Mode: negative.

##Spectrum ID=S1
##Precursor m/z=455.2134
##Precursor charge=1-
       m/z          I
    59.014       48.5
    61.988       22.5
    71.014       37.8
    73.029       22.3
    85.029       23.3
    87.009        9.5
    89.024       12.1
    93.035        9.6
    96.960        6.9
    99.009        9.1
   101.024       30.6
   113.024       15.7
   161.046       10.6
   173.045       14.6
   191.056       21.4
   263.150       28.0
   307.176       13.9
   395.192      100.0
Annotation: Composition C19H35O12-; not identified further. (p = 0.98). Energy setting: 27.5.
Peak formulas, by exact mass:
59.014 = C2H3O2-
71.014 = C3H3O2-
73.029 = C3H5O2-
85.029 = C4H5O2-
87.009 = C3H3O3-
89.024 = C3H5O3-
93.035 = C6H5O-
99.009 = C4H3O3-
101.024 = C4H5O3-
113.024 = C5H5O3-
161.046 = C6H9O5-
173.045 = C7H9O5-
191.056 = C7H11O6-
263.150 = C12H23O6- (C7H12O6 lost)
307.176 = C14H27O7- (C5H8O5 lost)
395.192 = C17H31O10- (C2H4O2 lost)

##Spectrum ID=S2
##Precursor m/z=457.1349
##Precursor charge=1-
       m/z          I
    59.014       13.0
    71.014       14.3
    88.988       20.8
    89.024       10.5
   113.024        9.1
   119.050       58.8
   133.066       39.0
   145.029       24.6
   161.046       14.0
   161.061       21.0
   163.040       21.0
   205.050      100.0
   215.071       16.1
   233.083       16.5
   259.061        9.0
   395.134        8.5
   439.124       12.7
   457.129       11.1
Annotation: Ion C20H25O12-, likely [M-H]- of C20H26O12; structure open. (p = 0.97). Energy setting: 27.5.
Peak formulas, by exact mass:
59.014 = C2H3O2-
71.014 = C3H3O2-
88.988 = C2HO4-
89.024 = C3H5O3-
113.024 = C5H5O3-
119.050 = C8H7O-
133.066 = C9H9O-
145.029 = C9H5O2-
161.046 = C6H9O5-
161.061 = C10H9O2-
163.040 = C9H7O3-
205.050 = C11H9O4-
215.071 = C13H11O3-
233.083 = C13H13O4-
259.061 = C14H11O5- (C6H14O7 lost)
439.124 = C20H23O11- (H2O lost)

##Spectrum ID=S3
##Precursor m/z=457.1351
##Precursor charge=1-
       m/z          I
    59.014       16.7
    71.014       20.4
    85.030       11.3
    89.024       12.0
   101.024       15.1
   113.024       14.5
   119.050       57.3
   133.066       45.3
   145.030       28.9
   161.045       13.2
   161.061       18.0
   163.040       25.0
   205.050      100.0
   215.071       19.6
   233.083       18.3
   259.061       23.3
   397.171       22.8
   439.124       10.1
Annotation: Ion C20H25O12-, likely [M-H]- of C20H26O12; structure open. (p = 0.98). Energy setting: 27.5.
Peak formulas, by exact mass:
59.014 = C2H3O2-
71.014 = C3H3O2-
85.030 = C4H5O2-
89.024 = C3H5O3-
101.024 = C4H5O3-
113.024 = C5H5O3-
119.050 = C8H7O-
133.066 = C9H9O-
145.030 = C9H5O2-
161.045 = C6H9O5-
161.061 = C10H9O2-
163.040 = C9H7O3-
205.050 = C11H9O4-
215.071 = C13H11O3-
233.083 = C13H13O4-
259.061 = C14H11O5- (C6H14O7 lost)
439.124 = C20H23O11- (H2O lost)

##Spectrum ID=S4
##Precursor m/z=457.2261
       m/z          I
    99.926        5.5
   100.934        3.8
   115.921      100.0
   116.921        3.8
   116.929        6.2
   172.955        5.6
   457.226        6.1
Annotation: Unassigned. Energy setting: 27.5.

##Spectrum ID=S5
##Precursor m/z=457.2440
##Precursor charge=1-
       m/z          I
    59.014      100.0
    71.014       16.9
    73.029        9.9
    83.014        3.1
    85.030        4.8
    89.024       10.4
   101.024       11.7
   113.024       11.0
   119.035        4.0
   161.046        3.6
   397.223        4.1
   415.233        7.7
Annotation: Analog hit: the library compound | CC1=CC2C(CC1OC1OC(CO)C(O)C(O)C1O)C(C)CC(=O)C2C(C)C | [M+HCOO]- | delta +14.0157 | +CH2. Formula C22H36O7, [M+HCOO]-. Suggests one more CH2 (methylated form or homolog). Treat the relationship as a lead only. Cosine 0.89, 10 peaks. Energy setting: 27.5.
Peak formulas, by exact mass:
59.014 = C2H3O2-
71.014 = C3H3O2-
73.029 = C3H5O2-
85.030 = C4H5O2-
89.024 = C3H5O3-
101.024 = C4H5O3-
113.024 = C5H5O3-
161.046 = C6H9O5-
397.223 = C21H33O7- (C2H4O2 lost)

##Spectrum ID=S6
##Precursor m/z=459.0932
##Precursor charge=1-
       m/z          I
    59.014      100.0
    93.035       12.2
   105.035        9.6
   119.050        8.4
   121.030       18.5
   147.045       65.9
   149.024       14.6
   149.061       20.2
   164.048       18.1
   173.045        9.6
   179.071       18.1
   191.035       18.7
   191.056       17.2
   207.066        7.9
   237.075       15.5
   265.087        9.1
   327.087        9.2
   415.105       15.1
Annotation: Best ion formula, uncertain: C22H19O11-. (p = 0.78). Energy setting: 27.5.
Peak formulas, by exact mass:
59.014 = C2H3O2-
93.035 = C6H5O-
105.035 = C7H5O-
119.050 = C8H7O-
121.030 = C7H5O2-
147.045 = C9H7O2-
149.024 = C8H5O3-
149.061 = C9H9O2-
164.048 = C9H8O3-•
173.045 = C7H9O5-
179.071 = C10H11O3-
191.035 = C10H7O4-
191.056 = C7H11O6-
207.066 = C11H11O4-
265.087 = C17H13O3- (C5H6O8 lost)
327.087 = C18H15O6- (C4H4O5 lost)
415.105 = C21H19O9- (CO2 lost)

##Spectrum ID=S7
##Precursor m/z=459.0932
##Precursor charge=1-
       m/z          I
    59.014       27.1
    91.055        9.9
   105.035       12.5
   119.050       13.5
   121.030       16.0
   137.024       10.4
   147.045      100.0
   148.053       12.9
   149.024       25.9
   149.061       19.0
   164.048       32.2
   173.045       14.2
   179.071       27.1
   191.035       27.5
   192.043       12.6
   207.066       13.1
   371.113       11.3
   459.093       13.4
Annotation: Best ion formula, uncertain: C22H19O11-. (p = 0.78). Energy setting: 27.5.
Peak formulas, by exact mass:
59.014 = C2H3O2-
91.055 = C7H7-
105.035 = C7H5O-
119.050 = C8H7O-
121.030 = C7H5O2-
137.024 = C7H5O3-
147.045 = C9H7O2-
148.053 = C9H8O2-•
149.024 = C8H5O3-
149.061 = C9H9O2-
164.048 = C9H8O3-•
173.045 = C7H9O5-
179.071 = C10H11O3-
191.035 = C10H7O4-
192.043 = C10H8O4-•
207.066 = C11H11O4-
371.113 = C20H19O7- (C2O4 lost)
459.093 = C22H19O11- (precursor)

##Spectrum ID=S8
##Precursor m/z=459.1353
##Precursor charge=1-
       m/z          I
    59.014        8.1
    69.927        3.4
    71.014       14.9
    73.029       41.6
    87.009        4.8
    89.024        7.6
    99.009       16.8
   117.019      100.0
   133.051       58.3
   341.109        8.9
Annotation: Best ion formula, uncertain: C16H27O15-. (p = 0.76). Energy setting: 27.5.
Peak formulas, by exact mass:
59.014 = C2H3O2-
71.014 = C3H3O2-
73.029 = C3H5O2-
87.009 = C3H3O3-
89.024 = C3H5O3-
99.009 = C4H3O3-
117.019 = C4H5O4-
133.051 = C5H9O4-
341.109 = C12H21O11- (C4H6O4 lost)

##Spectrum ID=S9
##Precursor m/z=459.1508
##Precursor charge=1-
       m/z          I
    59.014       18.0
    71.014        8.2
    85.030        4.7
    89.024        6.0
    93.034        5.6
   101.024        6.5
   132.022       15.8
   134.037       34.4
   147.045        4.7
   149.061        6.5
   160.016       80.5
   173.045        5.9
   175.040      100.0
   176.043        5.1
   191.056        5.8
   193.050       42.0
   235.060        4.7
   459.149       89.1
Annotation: Ion C20H27O12-, likely [M-H]- of C20H28O12; structure open. Class: Fatty Acyls. (p = 0.99). Energy setting: 27.5.
Peak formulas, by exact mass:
59.014 = C2H3O2-
71.014 = C3H3O2-
85.030 = C4H5O2-
89.024 = C3H5O3-
93.034 = C6H5O-
101.024 = C4H5O3-
134.037 = C8H6O2-•
147.045 = C9H7O2-
149.061 = C9H9O2-
173.045 = C7H9O5-
175.040 = C10H7O3-
191.056 = C7H11O6-
193.050 = C10H9O4-
459.149 = C20H27O12- (precursor)
Possible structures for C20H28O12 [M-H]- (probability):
COc1cc(C=CC(=O)OCC2OC(OCC(O)C(O)CO)C(O)C(O)C2O)ccc1O (in silico), p=19%
other, p=81%

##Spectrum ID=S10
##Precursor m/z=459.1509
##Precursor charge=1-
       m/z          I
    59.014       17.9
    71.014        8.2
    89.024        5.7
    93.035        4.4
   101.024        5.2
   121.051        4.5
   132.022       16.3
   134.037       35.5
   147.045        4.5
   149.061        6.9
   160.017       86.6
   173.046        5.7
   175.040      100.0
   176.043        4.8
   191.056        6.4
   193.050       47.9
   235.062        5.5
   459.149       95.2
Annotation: Ion C20H27O12-, likely [M-H]- of C20H28O12; structure open. (p = 0.99). Energy setting: 27.5.
Peak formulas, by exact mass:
59.014 = C2H3O2-
71.014 = C3H3O2-
89.024 = C3H5O3-
93.035 = C6H5O-
101.024 = C4H5O3-
121.051 = C4H9O4-
134.037 = C8H6O2-•
147.045 = C9H7O2-
149.061 = C9H9O2-
173.046 = C7H9O5-
175.040 = C10H7O3-
191.056 = C7H11O6-
193.050 = C10H9O4-
235.062 = C12H11O5-
459.149 = C20H27O12- (precursor)
Possible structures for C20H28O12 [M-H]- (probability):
COc1cc(C=CC(=O)OCC2OC(OCC(O)C(O)CO)C(O)C(O)C2O)ccc1O (in silico), p=19%
other, p=81%

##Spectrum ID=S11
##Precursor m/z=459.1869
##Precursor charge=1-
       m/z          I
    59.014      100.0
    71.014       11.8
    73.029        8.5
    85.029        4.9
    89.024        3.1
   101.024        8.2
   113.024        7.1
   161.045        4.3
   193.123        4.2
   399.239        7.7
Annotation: Ion C21H31O11-, likely [M-H]- of C21H32O11; structure open. (p = 0.98). Energy setting: 27.5.
Peak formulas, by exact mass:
59.014 = C2H3O2-
71.014 = C3H3O2-
73.029 = C3H5O2-
85.029 = C4H5O2-
101.024 = C4H5O3-
113.024 = C5H5O3-
161.045 = C6H9O5-
193.123 = C12H17O2-

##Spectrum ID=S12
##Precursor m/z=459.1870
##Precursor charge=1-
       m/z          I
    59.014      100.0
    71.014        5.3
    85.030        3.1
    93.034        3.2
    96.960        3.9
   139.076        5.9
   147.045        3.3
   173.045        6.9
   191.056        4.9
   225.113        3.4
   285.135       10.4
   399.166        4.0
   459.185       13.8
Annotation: Composition C21H31O11-; not identified further. (p = 0.98). Energy setting: 27.5.
Peak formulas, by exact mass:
59.014 = C2H3O2-
71.014 = C3H3O2-
139.076 = C8H11O2-
173.045 = C7H9O5-
191.056 = C7H11O6-
285.135 = C14H21O6- (C7H10O5 lost)
399.166 = C19H27O9- (C2H4O2 lost)
459.185 = C21H31O11- (precursor)

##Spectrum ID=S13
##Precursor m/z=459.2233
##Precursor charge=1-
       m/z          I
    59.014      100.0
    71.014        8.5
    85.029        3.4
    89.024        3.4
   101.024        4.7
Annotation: Ion C22H35O10-, likely [M-H]- of C22H36O10; structure open. (p = 0.98). Energy setting: 27.5.
Peak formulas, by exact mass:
59.014 = C2H3O2-
71.014 = C3H3O2-
101.024 = C4H5O3-

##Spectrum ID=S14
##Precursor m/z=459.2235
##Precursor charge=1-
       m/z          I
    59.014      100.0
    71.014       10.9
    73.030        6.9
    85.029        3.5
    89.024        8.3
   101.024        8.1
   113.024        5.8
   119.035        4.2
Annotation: Ion C22H35O10-, likely [M-H]- of C22H36O10; structure open. (p = 0.98). Energy setting: 27.5.
Peak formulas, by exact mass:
59.014 = C2H3O2-
71.014 = C3H3O2-
73.030 = C3H5O2-
89.024 = C3H5O3-
101.024 = C4H5O3-
113.024 = C5H5O3-
119.035 = C4H7O4-

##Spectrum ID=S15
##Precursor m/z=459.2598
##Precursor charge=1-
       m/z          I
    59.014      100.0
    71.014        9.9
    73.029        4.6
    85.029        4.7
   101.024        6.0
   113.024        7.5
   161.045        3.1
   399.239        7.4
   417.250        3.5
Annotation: Ion C23H39O9-, likely [M-H]- of C23H40O9; structure open. (p = 0.74). Energy setting: 27.5.
Peak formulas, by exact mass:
59.014 = C2H3O2-
71.014 = C3H3O2-
73.029 = C3H5O2-
85.029 = C4H5O2-
101.024 = C4H5O3-
113.024 = C5H5O3-
399.239 = C21H35O7- (C2H4O2 lost)

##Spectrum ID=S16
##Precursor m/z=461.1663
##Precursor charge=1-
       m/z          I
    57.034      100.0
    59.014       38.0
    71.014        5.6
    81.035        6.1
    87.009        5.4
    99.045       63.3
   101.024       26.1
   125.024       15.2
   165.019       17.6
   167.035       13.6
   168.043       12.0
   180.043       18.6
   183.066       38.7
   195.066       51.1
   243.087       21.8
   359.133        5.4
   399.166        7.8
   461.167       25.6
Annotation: Ion C20H29O12-, likely [M-H]- of C20H30O12; structure open. (p = 0.99). Energy setting: 27.5.
Peak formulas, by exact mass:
57.034 = C3H5O-
59.014 = C2H3O2-
71.014 = C3H3O2-
81.035 = C5H5O-
87.009 = C3H3O3-
99.045 = C5H7O2-
101.024 = C4H5O3-
125.024 = C6H5O3-
165.019 = C8H5O4-
167.035 = C8H7O4-
168.043 = C8H8O4-•
180.043 = C9H8O4-•
183.066 = C9H11O4-
195.066 = C10H11O4-
243.087 = C11H15O6-
399.166 = C19H27O9- (CH2O3 lost)
461.167 = C20H29O12- (precursor)

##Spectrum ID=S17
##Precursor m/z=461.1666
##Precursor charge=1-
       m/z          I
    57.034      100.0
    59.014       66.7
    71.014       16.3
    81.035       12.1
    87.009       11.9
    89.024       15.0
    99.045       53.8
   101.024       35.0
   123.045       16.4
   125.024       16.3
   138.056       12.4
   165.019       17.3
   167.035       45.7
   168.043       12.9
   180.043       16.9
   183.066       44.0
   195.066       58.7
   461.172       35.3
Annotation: Composition C20H29O12-; not identified further. (p = 1.00). Energy setting: 27.5.
Peak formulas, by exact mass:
57.034 = C3H5O-
59.014 = C2H3O2-
71.014 = C3H3O2-
81.035 = C5H5O-
87.009 = C3H3O3-
89.024 = C3H5O3-
99.045 = C5H7O2-
101.024 = C4H5O3-
123.045 = C7H7O2-
125.024 = C6H5O3-
165.019 = C8H5O4-
167.035 = C8H7O4-
168.043 = C8H8O4-•
180.043 = C9H8O4-•
183.066 = C9H11O4-
195.066 = C10H11O4-
461.172 = C20H29O12- (precursor)

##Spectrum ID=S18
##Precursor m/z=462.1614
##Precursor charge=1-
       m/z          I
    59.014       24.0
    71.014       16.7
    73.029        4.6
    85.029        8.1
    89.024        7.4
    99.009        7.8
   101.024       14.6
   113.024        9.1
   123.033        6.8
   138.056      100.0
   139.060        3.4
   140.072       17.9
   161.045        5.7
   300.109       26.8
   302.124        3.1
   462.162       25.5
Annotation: Composition C19H28NO12-; not identified further. (p = 0.99). Energy setting: 27.5.
Peak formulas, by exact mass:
59.014 = C2H3O2-
71.014 = C3H3O2-
73.029 = C3H5O2-
85.029 = C4H5O2-
89.024 = C3H5O3-
99.009 = C4H3O3-
101.024 = C4H5O3-
113.024 = C5H5O3-
138.056 = C7H8NO2-
140.072 = C7H10NO2-
161.045 = C6H9O5-
300.109 = C13H18NO7- (C6H10O5 lost)
462.162 = C19H28NO12- (precursor)

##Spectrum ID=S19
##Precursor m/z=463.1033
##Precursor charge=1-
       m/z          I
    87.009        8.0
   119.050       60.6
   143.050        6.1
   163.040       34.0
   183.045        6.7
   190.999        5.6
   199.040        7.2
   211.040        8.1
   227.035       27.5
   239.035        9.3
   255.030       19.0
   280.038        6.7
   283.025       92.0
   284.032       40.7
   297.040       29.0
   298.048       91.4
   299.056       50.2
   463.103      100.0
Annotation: Ion C25H19O9-, likely [M-H]- of C25H20O9; structure open. (p = 0.99). Energy setting: 27.5.
Peak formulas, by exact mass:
87.009 = C3H3O3-
119.050 = C8H7O-
143.050 = C10H7O-
163.040 = C9H7O3-
183.045 = C12H7O2-
199.040 = C12H7O3-
211.040 = C13H7O3-
227.035 = C13H7O4-
297.040 = C16H9O6- (C9H10O3 lost)
298.048 = C16H10O6-•
299.056 = C16H11O6- (C9H8O3 lost)
463.103 = C25H19O9- (precursor)

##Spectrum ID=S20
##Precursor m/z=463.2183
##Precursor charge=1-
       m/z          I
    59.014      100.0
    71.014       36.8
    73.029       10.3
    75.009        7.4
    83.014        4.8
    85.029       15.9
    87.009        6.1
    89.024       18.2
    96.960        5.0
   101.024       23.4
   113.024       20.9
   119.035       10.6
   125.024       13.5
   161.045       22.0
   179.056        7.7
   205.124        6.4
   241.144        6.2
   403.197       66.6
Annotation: Level 3: related to the [M+CH3COO]- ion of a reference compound, CC(O)C=CC1C(C)C(OC2OC(CO)C(O)C(O)C2O)C(O)CC1(C)C, with +O -H2 (+13.9793 Da). Formula C19H32O9, [M+CH3COO]-. The scaffold is a hypothesis. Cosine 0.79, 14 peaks. Energy setting: 27.5.
Peak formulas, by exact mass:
59.014 = C2H3O2-
71.014 = C3H3O2-
73.029 = C3H5O2-
83.014 = C4H3O2-
85.029 = C4H5O2-
87.009 = C3H3O3-
89.024 = C3H5O3-
101.024 = C4H5O3-
113.024 = C5H5O3-
161.045 = C6H9O5-
241.144 = C13H21O4-
403.197 = C19H31O9- (C2H4O2 lost)

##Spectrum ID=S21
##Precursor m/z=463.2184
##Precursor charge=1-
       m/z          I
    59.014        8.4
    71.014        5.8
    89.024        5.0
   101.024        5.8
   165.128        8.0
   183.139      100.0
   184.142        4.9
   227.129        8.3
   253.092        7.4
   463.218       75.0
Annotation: Composition C21H35O11-; not identified further. (p = 0.98). Energy setting: 27.5.
Peak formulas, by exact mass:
59.014 = C2H3O2-
71.014 = C3H3O2-
89.024 = C3H5O3-
101.024 = C4H5O3-
165.128 = C11H17O-
183.139 = C11H19O2-
227.129 = C12H19O4-
463.218 = C21H35O11- (precursor)

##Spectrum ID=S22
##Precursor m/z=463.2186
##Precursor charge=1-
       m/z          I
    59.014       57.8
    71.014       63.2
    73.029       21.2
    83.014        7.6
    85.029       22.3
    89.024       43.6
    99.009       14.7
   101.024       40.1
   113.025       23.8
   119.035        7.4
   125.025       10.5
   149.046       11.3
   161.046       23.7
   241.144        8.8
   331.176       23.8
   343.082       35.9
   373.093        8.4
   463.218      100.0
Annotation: Ion C21H35O11-, likely [M-H]- of C21H36O11; structure open. (p = 0.95). Energy setting: 27.5.
Peak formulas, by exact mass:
59.014 = C2H3O2-
71.014 = C3H3O2-
73.029 = C3H5O2-
83.014 = C4H3O2-
85.029 = C4H5O2-
89.024 = C3H5O3-
99.009 = C4H3O3-
101.024 = C4H5O3-
113.025 = C5H5O3-
119.035 = C4H7O4-
125.025 = C6H5O3-
149.046 = C5H9O5-
161.046 = C6H9O5-
241.144 = C13H21O4-
331.176 = C16H27O7- (C5H8O4 lost)
463.218 = C21H35O11- (precursor)

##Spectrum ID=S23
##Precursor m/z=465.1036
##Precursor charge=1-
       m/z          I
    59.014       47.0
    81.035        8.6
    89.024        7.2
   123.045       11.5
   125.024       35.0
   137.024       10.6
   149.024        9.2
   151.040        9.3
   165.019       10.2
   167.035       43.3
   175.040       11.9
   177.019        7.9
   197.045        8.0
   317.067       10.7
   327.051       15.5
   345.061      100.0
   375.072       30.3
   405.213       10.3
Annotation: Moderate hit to Ulmoside A, O=C1c2c(cc(O)c(C3OC(CO)C(O)C(O)C3O)c2O)OC(c2ccc(O)c(O)c2)C1O; C21H22O12 as [M-H]-. The formula is firmer than the structure. The spectrum does not separate it from O=C1C(O)c2c(cc(O)c(C3OC(CO)C(O)C(O)C3O)c2O)OC1c1ccc(O)c(O)c1. Energy setting: 27.5.
Peak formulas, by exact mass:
81.035 = C5H5O-
123.045 = C7H7O2-
125.024 = C6H5O3-
137.024 = C7H5O3-
149.024 = C8H5O3-
151.040 = C8H7O3-
165.019 = C8H5O4-
167.035 = C8H7O4-
175.040 = C10H7O3-
177.019 = C9H5O4-
197.045 = C9H9O5-
317.067 = C16H13O7- (C5H8O5 lost)
327.051 = C17H11O7- (C4H10O5 lost)
345.061 = C17H13O8- (C4H8O4 lost)
375.072 = C18H15O9- (C3H6O3 lost)

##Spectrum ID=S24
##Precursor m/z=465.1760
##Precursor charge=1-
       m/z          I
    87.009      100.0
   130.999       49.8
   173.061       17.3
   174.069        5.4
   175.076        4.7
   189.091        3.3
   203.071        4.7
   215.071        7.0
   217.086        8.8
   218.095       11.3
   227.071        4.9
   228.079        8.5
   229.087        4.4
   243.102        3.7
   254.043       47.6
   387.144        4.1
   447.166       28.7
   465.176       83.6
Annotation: Ion C23H29O10-, likely [M-H]- of C23H30O10; structure open. (p = 0.90). Energy setting: 27.5.
Peak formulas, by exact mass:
87.009 = C3H3O3-
130.999 = C4H3O5-
173.061 = C11H9O2-
175.076 = C11H11O2-
203.071 = C12H11O3-
215.071 = C13H11O3-
218.095 = C13H14O3-•
227.071 = C14H11O3-
229.087 = C14H13O3-
254.043 = C11H10O7-•
387.144 = C21H23O7- (C2H6O3 lost)
447.166 = C23H27O9- (H2O lost)
465.176 = C23H29O10- (precursor)

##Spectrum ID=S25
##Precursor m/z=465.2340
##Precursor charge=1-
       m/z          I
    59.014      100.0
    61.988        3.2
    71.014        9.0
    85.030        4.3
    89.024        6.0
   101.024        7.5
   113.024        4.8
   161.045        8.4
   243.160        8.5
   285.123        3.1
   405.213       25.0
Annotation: Composition C21H37O11-; not identified further. (p = 0.99). Energy setting: 27.5.
Peak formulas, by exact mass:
59.014 = C2H3O2-
71.014 = C3H3O2-
85.030 = C4H5O2-
89.024 = C3H5O3-
101.024 = C4H5O3-
113.024 = C5H5O3-
161.045 = C6H9O5-
243.160 = C13H23O4-
405.213 = C19H33O9- (C2H4O2 lost)

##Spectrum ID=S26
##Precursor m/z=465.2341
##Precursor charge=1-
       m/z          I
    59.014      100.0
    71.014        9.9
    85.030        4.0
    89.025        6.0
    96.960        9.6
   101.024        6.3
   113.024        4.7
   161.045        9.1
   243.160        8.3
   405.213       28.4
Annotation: Composition C21H37O11-; not identified further. (p = 0.99). Energy setting: 27.5.
Peak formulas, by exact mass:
59.014 = C2H3O2-
71.014 = C3H3O2-
85.030 = C4H5O2-
89.025 = C3H5O3-
101.024 = C4H5O3-
113.024 = C5H5O3-
161.045 = C6H9O5-
243.160 = C13H23O4-
405.213 = C19H33O9- (C2H4O2 lost)

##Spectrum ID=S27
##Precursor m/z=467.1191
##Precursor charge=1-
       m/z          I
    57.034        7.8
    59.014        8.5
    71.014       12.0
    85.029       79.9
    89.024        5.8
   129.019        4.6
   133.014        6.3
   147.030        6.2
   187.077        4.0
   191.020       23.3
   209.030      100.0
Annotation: Ion C21H23O12-, likely [M-H]- of C21H24O12; structure open. (p = 0.97). Energy setting: 27.5.
Peak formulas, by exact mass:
57.034 = C3H5O-
59.014 = C2H3O2-
71.014 = C3H3O2-
85.029 = C4H5O2-
89.024 = C3H5O3-
129.019 = C5H5O4-
133.014 = C4H5O5-
147.030 = C5H7O5-
187.077 = C12H11O2-
191.020 = C6H7O7-
209.030 = C6H9O8-

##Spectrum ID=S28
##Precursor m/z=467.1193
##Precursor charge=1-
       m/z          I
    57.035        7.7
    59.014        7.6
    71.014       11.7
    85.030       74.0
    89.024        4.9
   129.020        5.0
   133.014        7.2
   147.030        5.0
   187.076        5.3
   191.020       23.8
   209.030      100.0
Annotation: Ion C21H23O12-, likely [M-H]- of C21H24O12; structure open. (p = 0.97). Energy setting: 27.5.
Peak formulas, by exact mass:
57.035 = C3H5O-
59.014 = C2H3O2-
71.014 = C3H3O2-
85.030 = C4H5O2-
89.024 = C3H5O3-
129.020 = C5H5O4-
133.014 = C4H5O5-
147.030 = C5H7O5-
187.076 = C12H11O2-
191.020 = C6H7O7-
209.030 = C6H9O8-

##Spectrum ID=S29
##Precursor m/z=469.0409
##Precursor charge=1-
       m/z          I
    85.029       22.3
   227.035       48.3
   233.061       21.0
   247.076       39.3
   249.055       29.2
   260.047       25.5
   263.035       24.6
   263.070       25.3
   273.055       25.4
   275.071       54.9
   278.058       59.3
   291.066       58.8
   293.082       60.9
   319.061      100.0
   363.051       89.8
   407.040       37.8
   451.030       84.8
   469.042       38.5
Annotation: Formula only (level 4): C22H14O12, [M-H]-. Energy setting: 27.5.
Peak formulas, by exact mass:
227.035 = C13H7O4-
233.061 = C16H9O2-
249.055 = C16H9O3-
275.071 = C18H11O3- (C4H2O9 lost)
278.058 = C17H10O4-•
291.066 = C18H11O4- (C4H2O8 lost)
319.061 = C19H11O5- (C3H2O7 lost)
363.051 = C20H11O7- (C2H2O5 lost)
407.040 = C21H11O9- (CH2O3 lost)
469.042 = C22H13O12- (precursor)
